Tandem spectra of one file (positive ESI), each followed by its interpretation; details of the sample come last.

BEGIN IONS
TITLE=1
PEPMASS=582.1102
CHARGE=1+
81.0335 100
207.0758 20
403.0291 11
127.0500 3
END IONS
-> [M+NH4]+ of C16H26N2O16P2: dTDP-D-glucose, Cc1cn(C2CC(O)C(COP(=O)(O)OP(=O)(O)OC3OC(CO)C(O)C(O)C3O)O2)c(=O)[nH]c1=O, or an isomer much like it. Confidence 0.93. RT 425 s.
Assigned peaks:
- 81.0335: C5H5O+
- 207.0758: C10H11N2O3+
- 403.0291: C10H17N2O11P2+
Candidates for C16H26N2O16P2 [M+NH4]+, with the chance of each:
- dTDP-D-glucose, Cc1cn(C2CC(O)C(COP(=O)(O)OP(=O)(O)OC3OC(CO)C(O)C(O)C3O)O2)c(=O)[nH]c1=O, p=23%
- Cc1cn(C2CC(O)C(COP(=O)(OC3OC(CO)C(O)C(O)C3O)OP(=O)(O)O)O2)c(=O)[nH]c1=O, p=4%
- not listed, p=73%

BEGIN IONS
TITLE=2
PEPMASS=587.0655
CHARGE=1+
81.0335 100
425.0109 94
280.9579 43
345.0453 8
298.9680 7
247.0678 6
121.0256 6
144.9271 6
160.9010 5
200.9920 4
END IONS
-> [M+Na]+ of C16H26N2O16P2: dTDP-D-glucose, Cc1cn(C2CC(O)C(COP(=O)(O)OP(=O)(O)OC3OC(CO)C(O)C(O)C3O)O2)c(=O)[nH]c1=O, or an isomer much like it. Confidence 0.92. RT 425 s.
Assigned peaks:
- 81.0335: C5H5O+
- 121.0256: C5H6NaO2+
Candidates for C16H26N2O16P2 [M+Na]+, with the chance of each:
- dTDP-D-glucose, Cc1cn(C2CC(O)C(COP(=O)(O)OP(=O)(O)OC3OC(CO)C(O)C(O)C3O)O2)c(=O)[nH]c1=O, p=38%
- Cc1cn(C2CC(O)C(COP(=O)(OC3OC(CO)C(O)C(O)C3O)OP(=O)(O)O)O2)c(=O)[nH]c1=O, p=7%
- Cc1cn(C2CC(O)C(COP(=O)(OC(C=O)C(O)C(O)C(O)CO)OP(=O)(O)O)O2)c(=O)[nH]c1=O, p=4%
- not listed, p=51%

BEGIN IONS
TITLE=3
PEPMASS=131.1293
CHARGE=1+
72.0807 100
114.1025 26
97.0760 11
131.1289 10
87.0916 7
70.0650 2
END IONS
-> Ion C5H15N4+, likely [M+H]+ of C5H14N4; structure open. Confidence 0.99. RT 738 s.
Assigned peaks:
- 72.0807: C4H10N+ loss of CH5N3
- 87.0916: C4H11N2+ loss of CH4N2
- 114.1025: C5H12N3+ loss of NH3
- 131.1289: precursor
Candidates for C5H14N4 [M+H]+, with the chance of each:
- Agmatine, N=C(N)NCCCCN, p=18%
- not listed, p=82%

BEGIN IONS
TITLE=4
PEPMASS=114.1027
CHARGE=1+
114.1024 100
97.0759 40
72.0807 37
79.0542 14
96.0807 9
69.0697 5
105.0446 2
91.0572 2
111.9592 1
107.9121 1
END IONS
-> Ion C5H12N3+, likely [M+H]+ of C5H11N3; structure open. Confidence 0.97. RT 752 s.
Assigned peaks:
- 72.0807: C4H10N+ loss of CH2N2
- 97.0759: C5H9N2+ loss of NH3
- 114.1024: precursor
Candidates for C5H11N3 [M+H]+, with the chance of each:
- pyrrolidine-1-carboximidamide, N=C(N)N1CCCC1, p=20%
- 2-(2-methylprop-1-enyl)guanidine, CC(C)=CN=C(N)N, p=4%
- 4,5,6,7-tetrahydro-1H-1,3-diazepin-2-amine, NC1=NCCCCN1, p=3%
- not listed, p=73%

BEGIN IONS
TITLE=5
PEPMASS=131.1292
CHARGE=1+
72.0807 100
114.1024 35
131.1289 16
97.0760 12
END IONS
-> C5H14N4, seen as [M+H]+; assigned to Agmatine, N=C(N)NCCCCN. Class: Organonitrogen compounds. Confidence 0.92. RT 762 s.
Assigned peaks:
- 72.0807: C4H10N+ loss of CH5N3
- 114.1024: C5H12N3+ loss of NH3
- 131.1289: precursor
Candidates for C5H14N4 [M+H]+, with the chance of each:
- Agmatine, N=C(N)NCCCCN, p=92%
- not listed, p=8%

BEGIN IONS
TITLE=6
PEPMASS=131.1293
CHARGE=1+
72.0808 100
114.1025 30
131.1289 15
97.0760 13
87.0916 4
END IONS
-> C5H14N4, seen as [M+H]+; assigned to Agmatine, N=C(N)NCCCCN. Confidence 0.92. RT 789 s.
Assigned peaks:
- 72.0808: C4H10N+ loss of CH5N3
- 114.1025: C5H12N3+ loss of NH3
- 131.1289: precursor
Candidates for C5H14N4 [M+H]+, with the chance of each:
- Agmatine, N=C(N)NCCCCN, p=92%
- not listed, p=8%

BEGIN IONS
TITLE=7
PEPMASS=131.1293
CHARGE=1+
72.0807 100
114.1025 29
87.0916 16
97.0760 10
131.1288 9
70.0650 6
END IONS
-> Ion C5H15N4+, likely [M+H]+ of C5H14N4; structure open. Confidence 0.99. RT 822 s.
Assigned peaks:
- 70.0650: C4H8N+ loss of CH7N3
- 72.0807: C4H10N+ loss of CH5N3
- 87.0916: C4H11N2+ loss of CH4N2
- 114.1025: C5H12N3+ loss of NH3
- 131.1288: precursor
Candidates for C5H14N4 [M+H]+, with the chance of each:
- Agmatine, N=C(N)NCCCCN, p=22%
- not listed, p=78%

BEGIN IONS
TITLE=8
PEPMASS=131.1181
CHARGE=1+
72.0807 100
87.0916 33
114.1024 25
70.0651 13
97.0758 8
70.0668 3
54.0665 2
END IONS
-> Ion C6H15N2O+, likely [M+H]+ of C6H14N2O; structure open. Confidence 0.92. RT 836 s.
Assigned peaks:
- 70.0651: C4H8N+ loss of C2H7NO
- 72.0807: C4H10N+ loss of C2H5NO
- 87.0916: C4H11N2+ loss of C2H4O
- 97.0758: C5H9N2+ loss of CH6O

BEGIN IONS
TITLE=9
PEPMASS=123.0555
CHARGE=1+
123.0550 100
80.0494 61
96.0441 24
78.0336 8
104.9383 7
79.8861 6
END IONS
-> Ion C6H7N2O+, likely [M+H]+ of C6H6N2O; structure open. Confidence 0.98. RT 872 s.
Assigned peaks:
- 78.0336: C5H4N+ loss of CH3NO
- 80.0494: C5H6N+ loss of HNCO
- 96.0441: C5H6NO+ loss of HCN
- 123.0550: precursor
Candidates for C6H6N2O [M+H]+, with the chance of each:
- Nicotinamide, NC(=O)c1cccnc1, p=30%
- Isonicotinamide, NC(=O)c1ccncc1, p=28%
- not listed, p=42%

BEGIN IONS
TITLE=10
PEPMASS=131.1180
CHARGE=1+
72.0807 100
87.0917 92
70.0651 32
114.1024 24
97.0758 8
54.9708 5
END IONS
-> Ion C6H15N2O+, likely [M+H]+ of C6H14N2O; structure open. Confidence 0.95. RT 878 s.
Assigned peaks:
- 70.0651: C4H8N+ loss of C2H7NO
- 72.0807: C4H10N+ loss of C2H5NO
- 87.0917: C4H11N2+ loss of C2H4O
- 97.0758: C5H9N2+ loss of CH6O

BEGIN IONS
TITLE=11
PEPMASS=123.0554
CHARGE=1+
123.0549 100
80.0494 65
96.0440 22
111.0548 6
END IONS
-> Ion C6H7N2O+, likely [M+H]+ of C6H6N2O; structure open. Confidence 0.98. RT 955 s.
Assigned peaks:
- 80.0494: C5H6N+ loss of HNCO
- 96.0440: C5H6NO+ loss of HCN
- 123.0549: precursor
Candidates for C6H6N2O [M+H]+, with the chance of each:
- Nicotinamide, NC(=O)c1cccnc1, p=49%
- Isonicotinamide, NC(=O)c1ccncc1, p=23%
- not listed, p=28%

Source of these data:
Acquired on: Thermo Fusion
Sample metadata: method: positive ion mode; run type: standard; material: metabolite standards
Title: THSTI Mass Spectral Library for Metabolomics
Tags: metabolomics, standards
